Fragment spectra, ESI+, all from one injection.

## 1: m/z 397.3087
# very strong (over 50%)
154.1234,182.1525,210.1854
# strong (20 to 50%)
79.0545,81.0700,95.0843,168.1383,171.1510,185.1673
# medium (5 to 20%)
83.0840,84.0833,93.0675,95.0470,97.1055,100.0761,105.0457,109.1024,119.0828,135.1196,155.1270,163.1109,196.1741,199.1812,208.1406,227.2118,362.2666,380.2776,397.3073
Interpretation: The ion is C22H41N2O4+. (p = 1.00). It comes off at 176 s.
Peak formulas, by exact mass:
- 397.3073 C22H41N2O4+ (precursor)
- 380.2776 C22H38NO4+ (NH3 lost)
- 362.2666 C22H36NO3+ (H2O + NH3 lost)
- 227.2118 C13H27N2O+
- 210.1854 C13H24NO+
- 199.1812 C11H23N2O+
- 168.1383 C10H18NO+
- 163.1109 C11H15O+
- 154.1234 C9H16NO+
- 119.0828 C4H11N2O2+
- 109.1024 C8H13+
- 105.0457 C6H5N2+
- 100.0761 C5H10NO+
- 81.0700 C6H9+
- 79.0545 C6H7+

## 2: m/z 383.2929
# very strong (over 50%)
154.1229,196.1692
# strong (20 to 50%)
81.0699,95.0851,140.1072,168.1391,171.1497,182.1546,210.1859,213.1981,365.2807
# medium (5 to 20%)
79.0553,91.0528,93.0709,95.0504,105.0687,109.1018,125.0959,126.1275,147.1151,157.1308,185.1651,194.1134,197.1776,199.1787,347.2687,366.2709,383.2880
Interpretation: The ion is C21H39N2O4+. (p = 0.96). It comes off at 170 s.
Peak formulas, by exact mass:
- 383.2880 C21H39N2O4+ (precursor)
- 365.2807 C21H37N2O3+ (H2O lost)
- 347.2687 C21H35N2O2+ (2 H2O lost)
- 210.1859 C13H24NO+
- 196.1692 C12H22NO+
- 185.1651 C10H21N2O+
- 182.1546 C11H20NO+
- 171.1497 C9H19N2O+
- 168.1391 C10H18NO+
- 154.1229 C9H16NO+
- 140.1072 C8H14NO+
- 126.1275 C8H16N+
- 125.0959 C8H13O+
- 109.1018 C8H13+
- 95.0851 C7H11+
- 95.0504 C6H7O+
- 93.0709 C7H9+
- 81.0699 C6H9+
- 79.0553 C6H7+

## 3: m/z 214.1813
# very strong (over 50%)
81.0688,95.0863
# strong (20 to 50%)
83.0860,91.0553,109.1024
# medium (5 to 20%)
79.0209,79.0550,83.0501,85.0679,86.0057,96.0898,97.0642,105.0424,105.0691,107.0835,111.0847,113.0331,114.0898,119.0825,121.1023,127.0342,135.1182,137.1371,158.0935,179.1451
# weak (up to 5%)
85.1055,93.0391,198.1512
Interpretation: The ion is C12H24NO2+. (p = 0.99). It comes off at 171 s.
Peak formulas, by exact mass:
- 135.1182 C10H15+ (C2H9NO2 lost)
- 121.1023 C9H13+ (C3H11NO2 lost)
- 109.1024 C8H13+
- 105.0691 C8H9+
- 97.0642 C6H9O+
- 95.0863 C7H11+
- 91.0553 C7H7+
- 83.0860 C6H11+
- 83.0501 C5H7O+
- 81.0688 C6H9+
- 79.0550 C6H7+

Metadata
Species: Mus musculus
Instrument: maXis
Preparation in this study: Tissue homogenized with a bead in 50% methanol (aqueous), then 3:1 dichloromethane:methanol (organic). Kinetex C8 column, water/acetonitrile with 0.1% formic acid, maXis Impact HD QTOF, positive mode, data-dependent MS/MS.
Material: footpad tissue
Title: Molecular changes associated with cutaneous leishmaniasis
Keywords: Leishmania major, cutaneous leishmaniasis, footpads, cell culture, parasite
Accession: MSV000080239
